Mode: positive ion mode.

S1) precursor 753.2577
397.1465 999 (C17H26NaO9+),
251.1251 233 (C12H20NaO4+),
753.2567 182 (C33H46NaO18+ precursor),
379.0992 133 (C16H20NaO9+),
573.1940 110 (C27H34NaO12+),
217.0466 86 (C10H10NaO4+),
591.2075 64,
545.1976 21,
185.0414 20
Interpretation: C33H46NaO18+; most likely C33H46O18 as [M+Na]+. No structure assigned. Likely class: Prenol lipids. Retention 5.8 min.

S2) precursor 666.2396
147.0440 999 (C9H7O2+),
261.0755 664 (C14H13O5+),
97.0288 450 (C5H5O2+),
167.0339 302 (C8H7O4+),
215.0701 279 (C13H11O3+),
159.0803 114 (C11H11O+),
243.0649 95 (C14H11O4+),
527.1408 83 (C23H27O14+),
279.0857 72 (C14H15O6+),
187.0757 65 (C12H11O2+),
197.0597 37,
171.0798 23,
185.0589 21,
121.0282 20
Interpretation: C31H40NO15+; most likely C31H36O15 as [M+NH4]+. No structure assigned. Retention 5.9 min.

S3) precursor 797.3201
441.2091 999 (C20H34NaO9+),
797.3161 477 (C36H54NaO18+ precursor),
617.2581 255 (C30H42NaO12+),
367.1364 170 (C16H24NaO8+),
635.2657 110 (C30H44NaO13+),
379.0977 70 (C25H15O4+),
209.1150 54 (C10H18NaO3+),
520.7382 47,
780.5669 45,
488.9213 44,
217.0498 44 (C12H9O4+),
463.9799 44,
509.5469 41,
163.1513 40,
167.0795 39,
76.0715 37,
76.8975 35
Interpretation: C36H54NaO18+; most likely C36H54O18 as [M+Na]+. No structure assigned. Retention 5.7 min.

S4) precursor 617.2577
367.1361 999 (C16H24NaO8+),
543.1836 324 (C26H32NaO11+),
515.1884 147 (C25H32NaO10+),
201.0371 121 (C6H10NaO6+),
617.2527 37 (C30H42NaO12+ precursor),
189.0527 36,
217.0470 33,
349.1264 24,
487.1931 22,
207.0987 21
Interpretation: C30H42NaO12+; most likely C30H42O12 as [M+Na]+. No structure assigned. Retention 6.7 min.

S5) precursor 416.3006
130.0863 999 (C6H12NO2+),
416.3005 295 (C22H42NO6+ precursor),
398.2898 262 (C22H40NO5+),
352.2845 162 (C21H38NO3+),
88.0398 162 (C3H6NO2+),
298.2375 101 (C17H32NO3+),
344.2427 89 (C18H34NO5+),
74.0243 42 (C2H4NO2+),
370.2951 34,
280.2267 31,
227.2002 31,
57.0707 27,
336.2896 26,
128.0708 24,
72.0814 23,
306.2789 22
Interpretation: C22H42NO6+; most likely C22H41NO6 as [M+H]+. No structure assigned. Likely class: Carboxylic acids and derivatives. Retention 6.3 min.

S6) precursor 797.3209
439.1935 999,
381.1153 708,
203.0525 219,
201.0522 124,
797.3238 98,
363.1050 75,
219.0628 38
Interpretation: Not annotated. Retention 6.4 min.

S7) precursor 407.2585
407.2575 999 (C27H35O3+ precursor),
95.0497 130 (C6H7O+),
145.1012 119 (C11H13+),
165.0910 92 (C10H13O2+),
199.1116 81 (C14H15O+),
221.1543 80 (C14H21O2+),
157.1012 78 (C12H13+),
171.1163 73 (C13H15+),
107.0858 63 (C8H11+),
161.0960 63 (C11H13O+),
119.0856 60 (C9H11+),
151.0752 56 (C9H11O2+),
389.2469 56 (C27H33O2+),
286.1929 53 (C19H26O2+•),
177.0908 52 (C11H13O2+),
81.0703 52 (C6H9+),
189.1269 49 (C13H17O+),
203.1432 48 (C14H19O+)
Interpretation: Ion formula probably C27H35O3+. Retention 6.5 min.

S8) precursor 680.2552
147.0440 999 (C9H7O2+),
395.0969 546 (C18H19O10+),
165.0546 136 (C9H9O3+),
127.0390 92 (C6H7O3+),
85.0289 73 (C4H5O2+),
109.0286 57 (C6H5O2+),
71.0498 54 (C4H7O+),
129.0546 42 (C6H9O3+),
291.0857 32
Interpretation: C32H42NO15+; most likely C32H38O15 as [M+NH4]+. No structure assigned. Retention 5.8 min.

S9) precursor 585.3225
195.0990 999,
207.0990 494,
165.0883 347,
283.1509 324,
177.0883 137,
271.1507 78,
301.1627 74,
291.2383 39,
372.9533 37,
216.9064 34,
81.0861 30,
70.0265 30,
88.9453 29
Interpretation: Unknown. Retention 6.5 min.

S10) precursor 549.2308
365.1207 999 (C16H22NaO8+),
549.2340 177 (C26H38NaO11+ precursor),
207.0992 140 (C10H16NaO3+),
203.0684 79 (C10H12NaO3+),
179.0702 38,
185.0574 31,
121.1007 30,
184.9592 29,
160.0757 28,
106.0817 28,
62.0104 27
Interpretation: C26H38NaO11+; most likely C26H38O11 as [M+Na]+. No structure assigned. Retention 5.7 min.
Structure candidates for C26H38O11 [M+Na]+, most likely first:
CC(=CCO)CCC=C(C)C(=O)OC1(C)CCC2C(C=O)=COC(OC3OC(CO)C(O)C(O)C3O)C21 (in silico) 0.05
CC(=CCO)CCC=C(C)C(=O)OC1CC(C)C2C(OC3OC(CO)C(O)C(O)C3O)OC=C(C=O)C12 0.05
none of these 0.90

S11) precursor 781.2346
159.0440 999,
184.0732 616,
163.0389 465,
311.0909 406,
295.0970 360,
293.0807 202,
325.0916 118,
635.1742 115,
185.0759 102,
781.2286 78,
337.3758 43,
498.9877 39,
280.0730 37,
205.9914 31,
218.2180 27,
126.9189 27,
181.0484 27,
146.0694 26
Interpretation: Unknown. Retention 6.4 min.

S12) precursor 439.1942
439.1933 999 (C20H32NaO9+ precursor),
273.0943 310 (C10H18NaO7+),
207.0991 212 (C10H16NaO3+),
255.0836 28 (C10H16NaO6+),
189.0882 14 (C10H14NaO2+),
252.1589 13,
271.0785 12,
365.1202 9,
183.0632 9,
337.1245 8,
188.0703 7,
199.0217 6
Interpretation: C20H32NaO9+; most likely C20H32O9 as [M+Na]+. No structure assigned. Retention 5.7 min.

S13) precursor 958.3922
177.0545 999 (C10H9O3+),
159.0440 468 (C10H7O2+),
195.0651 325 (C10H11O4+),
149.0597 221 (C9H9O2+),
179.0702 221 (C10H11O3+),
343.1537 216 (C20H23O5+),
167.1066 139 (C10H15O2+),
121.1013 133 (C9H13+),
149.0961 128 (C10H13O+),
167.0702 118 (C9H11O3+),
161.0596 104 (C10H9O2+),
197.0807 92 (C10H13O4+),
175.0387 63 (C10H7O3+),
325.1431 62 (C20H21O4+),
93.0703 61 (C7H9+),
345.1698 49 (C20H25O5+),
121.0650 36,
297.1485 35
Interpretation: C44H64NO22+; most likely C44H60O22 as [M+NH4]+. No structure assigned. This ion alone may not settle the call. Retention 5.7 min.

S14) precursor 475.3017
300.2531 999 (C17H34NO3+),
346.2585 549 (C18H36NO5+),
475.3011 291 (C23H43N2O8+ precursor),
254.2475 152 (C16H32NO+),
238.2527 109 (C16H32N+),
458.2742 106 (C23H40NO8+),
366.2636 97 (C21H36NO4+),
282.2428 80 (C17H32NO2+),
412.2687 79 (C22H38NO6+),
320.2588 38,
130.0499 34,
84.0449 29,
264.2327 23,
457.2894 21,
284.2577 21
Interpretation: Ion formula probably C23H43N2O8+. Retention 5.8 min.

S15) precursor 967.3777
609.2513 999 (C28H42NaO13+),
381.1151 662 (C16H22NaO9+),
203.0524 259 (C6H12NaO6+),
967.3771 245 (C44H64NaO22+ precursor),
201.0521 165 (C10H10NaO3+),
549.2303 130 (C26H38NaO11+),
363.1045 95 (C16H20NaO8+),
447.1980 66,
261.0730 52 (C12H14NaO5+),
219.0627 46 (C10H12NaO4+),
429.1888 32,
209.1151 23
Interpretation: C44H64NaO22+; most likely C44H64O22 as [M+Na]+. No structure assigned. Likely class: Prenol lipids. Retention 5.9 min.

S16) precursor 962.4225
161.0596 999 (C10H9O2+),
329.1744 607 (C20H25O4+),
179.0702 389 (C10H11O3+),
347.1850 69 (C20H27O5+),
151.0753 37,
407.2063 34,
491.2273 25
Interpretation: C44H68NO22+; most likely C44H64O22 as [M+NH4]+. No structure assigned. This ion alone may not settle the call. Retention 5.9 min.

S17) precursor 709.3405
353.2294 999 (C18H34NaO5+),
709.3395 422 (C34H54NaO14+ precursor),
379.0995 268 (C16H20NaO9+),
217.0470 242 (C10H10NaO4+),
529.2779 136 (C28H42NaO8+),
547.2870 99 (C28H44NaO9+),
335.2188 79 (C18H32NaO4+),
185.0422 31,
199.0362 27,
189.0522 24
Interpretation: C34H54NaO14+; most likely C34H54O14 as [M+Na]+. No structure assigned. Retention 5.8 min.

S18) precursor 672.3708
254.1496 999 (C12H20N3O3+),
155.0814 837 (C7H11N2O2+),
120.0810 463 (C8H10N+),
401.2174 413,
436.2550 404 (C21H34N5O5+),
226.1548 393 (C11H20N3O2+),
288.1342 386 (C15H18N3O3+),
337.1863 364,
373.2233 272,
453.2134 267 (C24H29N4O5+),
472.2549 265 (C24H34N5O5+),
70.0658 261 (C4H8N+),
306.1441 219 (C15H20N3O4+),
654.3578 216,
559.2866 195 (C27H39N6O7+),
172.1077 189 (C7H14N3O2+),
219.1124 185 (C12H15N2O2+),
583.3243 181 (C30H43N6O6+)
Interpretation: C33H50N7O8+; most likely C33H49N7O8 as [M+H]+. No structure assigned. Retention 5.8 min.

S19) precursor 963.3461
963.3455 999 (C44H60NaO22+ precursor),
607.2354 681 (C28H40NaO13+),
441.1362 221 (C18H26NaO11+),
545.1987 92 (C26H34NaO11+),
783.2820 81 (C38H48NaO16+),
801.2931 81 (C38H50NaO17+),
379.0994 59 (C16H20NaO9+),
547.2137 36 (C26H36NaO11+),
217.0471 34 (C10H10NaO4+),
279.0836 31 (C12H16NaO6+),
261.0731 31 (C12H14NaO5+),
381.1147 26,
383.1447 25,
445.1826 19,
563.2048 15,
903.3287 15,
199.0366 14
Interpretation: C44H60NaO22+; most likely C44H60O22 as [M+Na]+. No structure assigned. Likely class: Prenol lipids. Retention 5.7 min.

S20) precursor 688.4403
688.4387 999 (C35H58N7O7+ precursor),
575.3563 592 (C29H47N6O6+),
462.2711 568 (C23H36N5O5+),
660.4435 500 (C34H58N7O6+),
478.3024 432 (C24H40N5O5+),
126.0552 357 (C6H8NO2+),
365.2178 357 (C18H29N4O4+),
591.3862 294 (C30H51N6O6+),
268.1652 278 (C13H22N3O3+),
434.2759 248 (C22H36N5O4+),
547.3595 247 (C28H47N6O5+),
195.1128 220 (C10H15N2O2+),
70.0657 212 (C4H8N+),
337.2225 199,
349.1880 178 (C17H25N4O4+),
450.3086 170 (C23H40N5O4+),
98.0608 162 (C5H8NO+),
381.2509 146 (C19H33N4O4+)
Interpretation: C35H58N7O7+; most likely C35H57N7O7 as [M+H]+. No structure assigned. Retention 6.2 min.

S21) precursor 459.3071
130.0499 999 (C5H8NO3+),
147.0764 725 (C5H11N2O3+),
129.0659 634 (C5H9N2O2+),
102.0553 245 (C4H8NO2+),
84.0449 229 (C4H6NO+),
267.2316 140 (C17H31O2+),
249.2214 125 (C17H29O+),
101.0712 124 (C4H9N2O+),
83.0610 84 (C4H7N2+),
97.1016 65 (C7H13+),
231.2105 57 (C17H27+),
330.2643 53 (C18H36NO4+),
459.3079 49 (C23H43N2O7+ precursor),
83.0861 46 (C6H11+),
111.1172 41 (C8H15+),
413.3011 40,
284.2581 39,
396.2741 33
Interpretation: C23H43N2O7+; most likely C23H42N2O7 as [M+H]+. No structure assigned. Retention 6.7 min.

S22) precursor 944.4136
179.0702 999 (C10H11O3+),
181.0858 538 (C10H13O3+),
197.0807 490 (C10H13O4+),
239.0911 232 (C12H15O5+),
163.0753 209 (C10H11O2+),
167.1066 184 (C10H15O2+),
323.1123 120 (C16H19O7+),
341.1221 101 (C16H21O8+),
221.0805 88 (C12H13O4+),
121.1012 86 (C9H13+),
135.0802 83 (C9H11O+),
161.0597 77 (C10H9O2+),
153.0911 75 (C9H13O2+),
109.0651 67 (C7H9O+),
151.0752 65 (C9H11O2+),
149.0959 53 (C10H13O+),
93.0702 49 (C7H9+),
257.1014 36
Interpretation: C44H66NO21+; most likely C44H62O21 as [M+NH4]+. No structure assigned. Retention 6.1 min.

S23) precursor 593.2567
217.0470 999 (C10H10NaO4+),
593.2562 838 (C28H42NaO12+ precursor),
237.1461 775 (C12H22NaO3+),
379.0995 606 (C16H20NaO9+),
199.0364 404 (C10H8NaO3+),
413.1934 402 (C22H30NaO6+),
431.2039 279 (C22H32NaO7+),
185.0417 93 (C6H10NaO5+),
189.0523 69 (C9H10NaO3+),
289.0524 55 (C9H14NaO9+),
281.0990 42 (C12H18NaO6+),
120.9894 36,
385.1968 34,
203.0537 33,
575.2808 24,
237.1712 23,
287.0374 23,
527.2406 20
Interpretation: C28H42NaO12+; most likely C28H42O12 as [M+Na]+. No structure assigned. Retention 6.0 min.

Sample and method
Species: Rotheca myricoides
Acquired on: Orbitrap Fusion
Material: leaf
Setting: botanical garden, adult live plants
Dataset: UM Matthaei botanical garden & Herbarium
Keywords: Plant peptides
Repository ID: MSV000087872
